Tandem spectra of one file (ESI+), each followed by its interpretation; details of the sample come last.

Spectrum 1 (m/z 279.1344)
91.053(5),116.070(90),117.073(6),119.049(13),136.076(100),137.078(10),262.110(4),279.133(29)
C14H18N2O4, seen as [M+H]+. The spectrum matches tyrosyl-proline, NC(Cc1ccc(O)cc1)C(=O)N1CCCC1C(=O)O (MSI level 2). Observed at 41 s.
Fragment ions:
- 91.053: C7H7+ benzyl/tropylium
- 116.070: C5H10NO2+ from *N1CCCC1C(=O)O
- 119.049: C8H7O+
- 136.076: C8H10NO+ tyrosine immonium
- 279.133: precursor

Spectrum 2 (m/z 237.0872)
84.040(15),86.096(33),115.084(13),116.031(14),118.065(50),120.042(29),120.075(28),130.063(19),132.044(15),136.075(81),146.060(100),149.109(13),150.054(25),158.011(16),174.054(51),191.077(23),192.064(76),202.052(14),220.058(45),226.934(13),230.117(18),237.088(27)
Level 3: C11H12N2O4 | [M+H]+ | Formylkynurenine or isomer | C(=O)(O)C(N)CC(=O)c1ccccc1NC=O. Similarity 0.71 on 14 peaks. Observed at 34 s.
Fragment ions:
- 118.065: C8H8N+
- 132.044: C8H6NO+
- 136.075: C8H10NO+
- 146.060: C9H8NO+
- 150.054: C8H8NO2+
- 174.054: C10H8NO2+
- 192.064: C10H10NO3+
- 220.058: C11H10NO4+
- 237.088: precursor

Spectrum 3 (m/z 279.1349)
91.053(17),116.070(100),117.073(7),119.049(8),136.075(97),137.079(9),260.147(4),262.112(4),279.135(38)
Putatively tyrosyl-proline (C14H18N2O4, [M+H]+): NC(Cc1ccc(O)cc1)C(=O)N1CCCC1C(=O)O. Observed at 39 s.
Fragment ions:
- 91.053: C7H7+ benzyl/tropylium
- 116.070: C5H10NO2+ from *N1CCCC1C(=O)O
- 119.049: C8H7O+
- 136.075: C8H10NO+ tyrosine immonium
- 279.135: precursor

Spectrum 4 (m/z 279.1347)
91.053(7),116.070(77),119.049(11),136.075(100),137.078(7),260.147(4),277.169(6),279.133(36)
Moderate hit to tyrosyl-proline, N1(C(=O)C(N)Cc2ccc(O)cc2)CCCC1C(=O)O; C14H18N2O4 as [M+H]+. The formula is firmer than the structure. Observed at 38 s.
Fragment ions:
- 91.053: C7H7+
- 116.070: C5H10NO2+
- 119.049: C8H7O+
- 136.075: C8H10NO+
- 279.133: precursor

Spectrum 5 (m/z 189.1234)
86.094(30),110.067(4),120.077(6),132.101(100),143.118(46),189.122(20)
Ion C8H17N2O3+, likely [M+H]+ of C8H16N2O3; structure open. Observed at 36 s.
Fragment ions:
- 132.101: C6H14NO2+
- 143.118: C7H15N2O+
- 189.122: precursor
Candidates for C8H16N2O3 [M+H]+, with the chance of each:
- Gly-Ile, CCC(C)C(NC(=O)CN)C(=O)O: 0.15
- Gly-Leu, CC(C)CC(NC(=O)CN)C(=O)O: 0.12
- something else: 0.73

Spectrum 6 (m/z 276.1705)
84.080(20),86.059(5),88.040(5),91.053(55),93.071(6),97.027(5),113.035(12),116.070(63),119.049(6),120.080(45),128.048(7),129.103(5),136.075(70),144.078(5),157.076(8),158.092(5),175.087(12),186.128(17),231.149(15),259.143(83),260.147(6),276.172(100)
Not annotated. Observed at 40 s.

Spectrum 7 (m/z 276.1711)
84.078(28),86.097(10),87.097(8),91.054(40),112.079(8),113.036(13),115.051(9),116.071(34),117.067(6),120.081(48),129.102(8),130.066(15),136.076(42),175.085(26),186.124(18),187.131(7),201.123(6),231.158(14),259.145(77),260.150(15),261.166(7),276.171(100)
Composition C15H22N3O2+; not identified further. Observed at 37 s.
Fragment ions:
- 91.054: C7H7+
- 116.071: C5H10NO2+
- 120.081: C8H10N+
- 129.102: C6H13N2O+
- 175.085: C10H11N2O+
- 186.124: C8H16N3O2+
- 259.145: C15H19N2O2+
- 276.171: precursor
Candidates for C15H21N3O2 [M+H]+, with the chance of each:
- 3-(4-aminobutyl)-6-benzylpiperazine-2,5-dione, NCCCCC1NC(=O)C(Cc2ccccc2)NC1=O: 0.41
- something else: 0.59

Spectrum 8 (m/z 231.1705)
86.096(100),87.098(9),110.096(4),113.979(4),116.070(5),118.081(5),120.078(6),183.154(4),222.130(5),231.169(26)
Ion C11H23N2O3+, likely [M+H]+ of C11H22N2O3; structure open. Class: Carboxylic acids and derivatives. Observed at 42 s.
Fragment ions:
- 86.096: C5H12N+
- 110.096: C7H12N+
- 116.070: C5H10NO2+
- 231.169: precursor

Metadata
Study organism: Homo sapiens
Acquired on: maXis
Study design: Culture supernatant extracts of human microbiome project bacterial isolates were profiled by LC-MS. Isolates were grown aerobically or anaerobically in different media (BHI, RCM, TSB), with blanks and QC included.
Material: culture supernatant
Extract: SPE, 100% methanol elution
Medium: reinforced clostridial medium
Strain: Bacteroides ovatus 3 8 47FAA
Method: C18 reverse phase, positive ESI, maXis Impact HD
Setting: anaerobic
Title: HMP cultures full set
Keywords: bacteria, cultures, gut
